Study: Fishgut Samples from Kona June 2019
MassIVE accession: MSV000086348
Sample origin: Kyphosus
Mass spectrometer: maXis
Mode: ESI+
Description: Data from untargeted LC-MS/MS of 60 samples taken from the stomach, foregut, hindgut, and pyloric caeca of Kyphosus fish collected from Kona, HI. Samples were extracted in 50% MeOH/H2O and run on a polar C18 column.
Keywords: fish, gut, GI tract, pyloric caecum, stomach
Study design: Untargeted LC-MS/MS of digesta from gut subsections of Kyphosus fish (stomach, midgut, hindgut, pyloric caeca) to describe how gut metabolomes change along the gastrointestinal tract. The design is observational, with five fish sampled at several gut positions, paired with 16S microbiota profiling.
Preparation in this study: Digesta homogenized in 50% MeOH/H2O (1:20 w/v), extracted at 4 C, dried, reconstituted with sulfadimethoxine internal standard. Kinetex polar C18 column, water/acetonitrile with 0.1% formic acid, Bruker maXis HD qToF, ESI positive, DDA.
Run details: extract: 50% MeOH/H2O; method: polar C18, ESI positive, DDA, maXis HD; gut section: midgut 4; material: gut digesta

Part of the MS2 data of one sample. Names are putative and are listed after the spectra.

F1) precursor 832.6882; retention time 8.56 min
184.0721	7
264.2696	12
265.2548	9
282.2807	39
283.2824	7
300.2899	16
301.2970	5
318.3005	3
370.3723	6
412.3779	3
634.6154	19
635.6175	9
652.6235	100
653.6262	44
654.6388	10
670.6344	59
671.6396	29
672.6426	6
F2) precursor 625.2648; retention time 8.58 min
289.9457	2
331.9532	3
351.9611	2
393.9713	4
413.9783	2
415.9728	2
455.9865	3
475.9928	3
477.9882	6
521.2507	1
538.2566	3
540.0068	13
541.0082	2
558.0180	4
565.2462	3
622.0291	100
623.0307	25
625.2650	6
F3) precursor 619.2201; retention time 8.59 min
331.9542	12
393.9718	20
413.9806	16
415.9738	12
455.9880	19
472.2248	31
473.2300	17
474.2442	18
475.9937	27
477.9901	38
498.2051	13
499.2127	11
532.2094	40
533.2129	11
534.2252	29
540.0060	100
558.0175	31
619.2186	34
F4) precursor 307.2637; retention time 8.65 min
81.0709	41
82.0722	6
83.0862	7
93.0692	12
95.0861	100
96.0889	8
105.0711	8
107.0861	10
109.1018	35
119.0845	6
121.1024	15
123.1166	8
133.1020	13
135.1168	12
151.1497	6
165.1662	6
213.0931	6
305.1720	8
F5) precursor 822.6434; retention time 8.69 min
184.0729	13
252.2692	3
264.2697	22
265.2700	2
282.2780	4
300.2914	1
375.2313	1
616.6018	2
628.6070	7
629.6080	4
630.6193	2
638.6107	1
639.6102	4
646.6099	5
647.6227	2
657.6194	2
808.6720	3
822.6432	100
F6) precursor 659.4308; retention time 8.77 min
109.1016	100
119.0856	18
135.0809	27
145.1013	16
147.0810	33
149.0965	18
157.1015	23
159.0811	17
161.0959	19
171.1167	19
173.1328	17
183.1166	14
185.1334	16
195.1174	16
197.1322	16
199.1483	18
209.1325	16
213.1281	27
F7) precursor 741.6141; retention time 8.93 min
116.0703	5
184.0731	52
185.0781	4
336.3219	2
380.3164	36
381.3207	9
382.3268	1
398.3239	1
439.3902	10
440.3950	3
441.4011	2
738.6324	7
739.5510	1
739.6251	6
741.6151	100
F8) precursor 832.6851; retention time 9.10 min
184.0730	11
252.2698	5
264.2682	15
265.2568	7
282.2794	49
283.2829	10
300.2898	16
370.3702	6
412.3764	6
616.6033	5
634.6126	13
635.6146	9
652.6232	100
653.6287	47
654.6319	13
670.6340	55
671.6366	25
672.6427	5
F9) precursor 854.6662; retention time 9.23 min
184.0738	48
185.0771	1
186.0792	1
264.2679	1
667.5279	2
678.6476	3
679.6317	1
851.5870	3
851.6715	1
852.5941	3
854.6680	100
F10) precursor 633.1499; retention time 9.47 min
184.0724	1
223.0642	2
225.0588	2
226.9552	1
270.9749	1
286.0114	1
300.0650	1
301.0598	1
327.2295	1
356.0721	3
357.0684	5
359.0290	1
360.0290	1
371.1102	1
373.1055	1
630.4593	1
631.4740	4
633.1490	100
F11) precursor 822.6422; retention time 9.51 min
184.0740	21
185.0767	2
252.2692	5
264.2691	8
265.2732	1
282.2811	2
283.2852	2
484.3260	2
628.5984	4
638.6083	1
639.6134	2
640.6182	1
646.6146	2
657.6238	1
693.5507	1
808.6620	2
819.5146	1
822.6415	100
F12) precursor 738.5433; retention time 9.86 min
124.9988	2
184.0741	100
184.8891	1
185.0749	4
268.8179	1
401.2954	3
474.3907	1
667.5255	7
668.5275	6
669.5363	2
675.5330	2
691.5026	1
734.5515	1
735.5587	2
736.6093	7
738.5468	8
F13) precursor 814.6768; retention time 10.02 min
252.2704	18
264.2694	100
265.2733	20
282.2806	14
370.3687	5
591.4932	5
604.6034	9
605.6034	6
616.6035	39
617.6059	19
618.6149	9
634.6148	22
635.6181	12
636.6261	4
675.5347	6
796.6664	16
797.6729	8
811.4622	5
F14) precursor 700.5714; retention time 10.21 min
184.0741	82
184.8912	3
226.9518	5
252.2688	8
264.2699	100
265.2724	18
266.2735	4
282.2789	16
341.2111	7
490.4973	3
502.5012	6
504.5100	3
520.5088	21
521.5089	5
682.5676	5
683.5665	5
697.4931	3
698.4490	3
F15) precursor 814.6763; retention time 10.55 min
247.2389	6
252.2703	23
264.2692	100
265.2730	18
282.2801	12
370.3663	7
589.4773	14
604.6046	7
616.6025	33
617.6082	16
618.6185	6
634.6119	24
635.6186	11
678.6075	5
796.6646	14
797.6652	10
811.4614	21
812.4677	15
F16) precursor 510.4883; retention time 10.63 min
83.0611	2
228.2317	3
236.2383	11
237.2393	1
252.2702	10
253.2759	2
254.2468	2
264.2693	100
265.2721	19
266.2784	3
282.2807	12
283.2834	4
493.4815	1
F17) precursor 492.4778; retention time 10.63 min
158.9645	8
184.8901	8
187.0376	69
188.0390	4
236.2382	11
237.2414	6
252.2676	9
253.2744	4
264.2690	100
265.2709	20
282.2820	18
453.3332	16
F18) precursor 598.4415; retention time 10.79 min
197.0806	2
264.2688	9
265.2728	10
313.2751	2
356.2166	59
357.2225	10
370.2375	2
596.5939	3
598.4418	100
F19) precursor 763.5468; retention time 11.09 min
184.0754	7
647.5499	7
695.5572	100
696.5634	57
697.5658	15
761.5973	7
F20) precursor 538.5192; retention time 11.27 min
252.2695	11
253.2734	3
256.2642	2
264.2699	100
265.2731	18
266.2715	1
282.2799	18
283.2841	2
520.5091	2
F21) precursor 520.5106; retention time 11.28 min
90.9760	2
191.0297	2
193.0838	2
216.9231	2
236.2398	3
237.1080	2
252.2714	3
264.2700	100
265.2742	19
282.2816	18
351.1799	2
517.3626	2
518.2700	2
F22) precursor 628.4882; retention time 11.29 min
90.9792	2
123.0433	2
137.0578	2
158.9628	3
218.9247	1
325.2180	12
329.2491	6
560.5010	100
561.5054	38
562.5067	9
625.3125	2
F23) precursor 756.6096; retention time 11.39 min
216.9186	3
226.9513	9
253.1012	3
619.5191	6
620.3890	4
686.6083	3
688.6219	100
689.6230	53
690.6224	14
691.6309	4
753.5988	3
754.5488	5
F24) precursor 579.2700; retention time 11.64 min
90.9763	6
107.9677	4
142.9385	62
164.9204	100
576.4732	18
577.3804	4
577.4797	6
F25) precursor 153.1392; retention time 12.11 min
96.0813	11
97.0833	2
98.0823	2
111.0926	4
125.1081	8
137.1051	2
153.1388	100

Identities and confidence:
F1 (832.6882): Likely formula C47H93NO10 ([M+H]+, ion C47H94NO10+). Likely class: Sphingolipids.
Peak formulas, by exact mass: 264.2696 C18H34N+; 282.2807 C18H36NO+; 300.2899 C18H38NO2+; 634.6154 C41H80NO3+; 652.6235 C41H82NO4+; 654.6388 C41H84NO4+; 670.6344 C41H84NO5+
F2 (625.2648): Not annotated.
F3 (619.2201): No annotation.
F4 (307.2637): The ion is C20H35O2+. Likely class: Fatty Acyls.
Peak formulas, by exact mass: 81.0709 C6H9+; 83.0862 C6H11+; 93.0692 C7H9+; 95.0861 C7H11+; 105.0711 C8H9+; 107.0861 C8H11+; 109.1018 C8H13+; 121.1024 C9H13+; 123.1166 C9H15+; 133.1020 C10H13+; 135.1168 C10H15+
F5 (822.6434): No confident match or formula.
F6 (659.4308): Level 2: Fucoxanthin | C42H58O6 | [M+H]+ | CC(=O)OC1CC(C)(C)C(=C=CC(C)=CC=CC(C)=CC=CC=C(C)C=CC=C(C)C(=O)CC23OC2(C)CC(O)CC3(C)C)C(C)(O)C1. (Lipids and lipid-like molecules / Prenol lipids).
Peak formulas, by exact mass: 109.1016 C8H13+; 119.0856 C9H11+; 135.0809 C9H11O+; 145.1013 C11H13+; 147.0810 C10H11O+; 149.0965 C10H13O+; 157.1015 C12H13+; 159.0811 C11H11O+; 161.0959 C11H13O+; 171.1167 C13H15+; 173.1328 C13H17+; 183.1166 C14H15+; 185.1334 C14H17+; 195.1174 C15H15+; 197.1322 C15H17+; 199.1483 C15H19+; 209.1325 C16H17+; 213.1281 C15H17O+
F7 (741.6141): Unknown.
F8 (832.6851): Likely formula C47H93NO10 ([M+H]+, ion C47H94NO10+). Likely class: Sphingolipids. (p = 0.99).
Peak formulas, by exact mass: 184.0730 C9H12O4+•; 252.2698 C17H34N+; 264.2682 C18H34N+; 282.2794 C18H36NO+; 300.2898 C18H38NO2+; 370.3702 C23H48NO2+; 634.6126 C41H80NO3+; 635.6146 C45H79O+; 652.6232 C41H82NO4+; 670.6340 C41H84NO5+
F9 (854.6662): Level 4: C49H93NO8P+.
Peak formulas, by exact mass: 184.0738 C5H15NO4P+; 854.6680 C49H93NO8P+ precursor
F10 (633.1499): No confident match or formula.
F11 (822.6422): Level 3: PC O-40:5 | C48H88NO7P | [M+H]+.
Peak formulas, by exact mass: 184.0740 C5H15NO4P+; 252.2692 C17H34N+; 264.2691 C18H34N+; 282.2811 C18H36NO+; 638.6083 C40H80NO4+; 646.6146 C42H80NO3+; 822.6415 C48H89NO7P+ precursor
F12 (738.5433): ether phosphatidylcholine; PC O-34:5; C42H76NO7P; [M+H]+.
Peak formulas, by exact mass: 184.0741 C5H15NO4P+; 738.5468 C42H77NO7P+ precursor
F13 (814.6768): Likely formula C47H91NO9 ([M+H]+, ion C47H92NO9+). Likely class: Sphingolipids.
Peak formulas, by exact mass: 252.2704 C17H34N+; 264.2694 C18H34N+; 282.2806 C18H36NO+; 370.3687 C23H48NO2+; 604.6034 C40H78NO2+; 605.6034 C44H77+; 616.6035 C41H78NO2+; 634.6148 C41H80NO3+; 796.6664 C47H90NO8+ loss of H2O
F14 (700.5714): Level 3: HexCer 18:1;O2/16:0 | C40H77NO8 | [M+H]+.
Peak formulas, by exact mass: 252.2688 C17H34N+; 264.2699 C18H34N+; 282.2789 C18H36NO+; 341.2111 C22H29O3+; 502.5012 C34H64NO+; 520.5088 C34H66NO2+; 521.5089 C38H65+
F15 (814.6763): Lipid HexCer 41:1;O3 (C47H91NO9, [M+H]+); chains and positions are not fixed. (p = 0.91).
Peak formulas, by exact mass: 252.2703 C17H34N+; 264.2692 C18H34N+; 282.2801 C18H36NO+; 604.6046 C40H78NO2+; 616.6025 C41H78NO2+; 618.6185 C41H80NO2+; 678.6075 C42H80NO5+; 796.6646 C47H90NO8+ loss of H2O
F16 (510.4883): [M+H]+ of Cer 18:1;O2/14:0, C32H63NO3 (rule-based lipid annotation). Double-bond positions are not determined.
Peak formulas, by exact mass: 236.2383 C16H30N+; 252.2702 C17H34N+; 264.2693 C18H34N+; 282.2807 C18H36NO+
F17 (492.4778): Lipid: Cer 18:1;O2/14:0 (C32H63NO3, [M+H-H2O]+).
Peak formulas, by exact mass: 236.2382 C16H30N+; 264.2690 C18H34N+
F18 (598.4415): No annotation.
F19 (763.5468): Unknown.
F20 (538.5192): [M+H]+ of Cer 18:1;O2/16:0, C34H67NO3 (rule-based lipid annotation).
Peak formulas, by exact mass: 252.2695 C17H34N+; 264.2699 C18H34N+; 282.2799 C18H36NO+
F21 (520.5106): Lipid: Cer 18:1;O2/16:0 (C34H67NO3, [M+H-H2O]+).
Peak formulas, by exact mass: 264.2700 C18H34N+
F22 (628.4882): Not annotated.
F23 (756.6096): Not annotated.
F24 (579.2700): Unknown.
F25 (153.1392): The ion is C9H17N2+. Likely class: Azepanes.
Peak formulas, by exact mass: 96.0813 C6H10N+ loss of C3H7N; 111.0926 C6H11N2+ loss of C3H6; 125.1081 C7H13N2+ loss of C2H4; 153.1388 C9H17N2+ precursor
